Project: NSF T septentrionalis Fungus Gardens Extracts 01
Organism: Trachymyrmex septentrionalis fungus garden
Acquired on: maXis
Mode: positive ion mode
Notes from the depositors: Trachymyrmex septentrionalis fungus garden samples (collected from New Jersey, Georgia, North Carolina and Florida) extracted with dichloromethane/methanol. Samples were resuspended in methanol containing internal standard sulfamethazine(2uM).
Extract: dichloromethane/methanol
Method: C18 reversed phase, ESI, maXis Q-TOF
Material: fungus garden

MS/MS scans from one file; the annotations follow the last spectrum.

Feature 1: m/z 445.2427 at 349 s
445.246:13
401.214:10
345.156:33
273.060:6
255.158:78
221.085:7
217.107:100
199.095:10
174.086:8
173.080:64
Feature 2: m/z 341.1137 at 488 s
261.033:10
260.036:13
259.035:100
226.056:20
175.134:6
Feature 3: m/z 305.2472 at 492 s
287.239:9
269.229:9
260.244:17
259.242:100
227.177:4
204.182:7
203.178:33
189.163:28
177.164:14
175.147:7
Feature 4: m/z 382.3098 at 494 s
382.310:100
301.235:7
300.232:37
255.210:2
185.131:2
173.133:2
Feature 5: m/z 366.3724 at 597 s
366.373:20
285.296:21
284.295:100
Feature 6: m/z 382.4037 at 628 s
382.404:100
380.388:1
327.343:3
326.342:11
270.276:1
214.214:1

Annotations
1 (445.2427): Ion formula C22H37O9+; adduct and structure open. Another ion of the same compound would help confirm this. (p = 0.91).
Assigned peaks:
173.080 C8H13O4+
217.107 C10H17O5+
255.158 C14H23O4+
273.060 C11H13O8+
445.246 C22H37O9+ (precursor)
2 (341.1137): Ion C19H21N2S2+, likely [M+H]+ of C19H20N2S2; structure open. Class: Benzothiazoles. (p = 0.98).
Assigned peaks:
226.056 C13H10N2S+•
259.035 C13H11N2S2+ (loss of C6H10)
3 (305.2472): Ion C20H33O2+, likely [M+H]+ of C20H32O2; structure open.
Candidates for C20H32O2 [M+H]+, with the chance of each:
8(14)-Abietenic acid, CC(C)C1C=C2CCC3C(C)(C(=O)O)CCCC3(C)C2CC1, p=31%
Dihydroisopimaric acid, CCC1(C)CCC2C(=CCC3C(C)(C(=O)O)CCCC23C)C1, p=9%
C=CC(C)CCC1(C)C(C)CCC2C3(C)CCCC21OC3=O, p=3%
other, p=57%
Assigned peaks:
175.147 C13H19+
177.164 C13H21+
189.163 C14H21+
203.178 C15H23+
259.242 C19H31+ (loss of CH2O2)
4 (382.3098): Ion formula C26H40NO+; adduct and structure open. Class: Prenol lipids.
Assigned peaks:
173.133 C13H17+
185.131 C14H17+
255.210 C19H27+
300.232 C20H30NO+ (loss of C6H10)
382.310 C26H40NO+ (precursor)
5 (366.3724): Ion C24H48NO+, likely [M+H]+ of C24H47NO; structure open.
Candidates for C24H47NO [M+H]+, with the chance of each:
N-cyclohexyloctadecanamide, CCCCCCCCCCCCCCCCCC(=O)NC1CCCCC1, p=47%
other, p=53%
Assigned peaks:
284.295 C18H38NO+ (loss of C6H10)
366.373 C24H48NO+ (precursor)
6 (382.4037): Ion C25H52NO+, likely [M+H]+ of C25H51NO; structure open.
Assigned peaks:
326.342 C21H44NO+ (loss of C4H8)
382.404 C25H52NO+ (precursor)
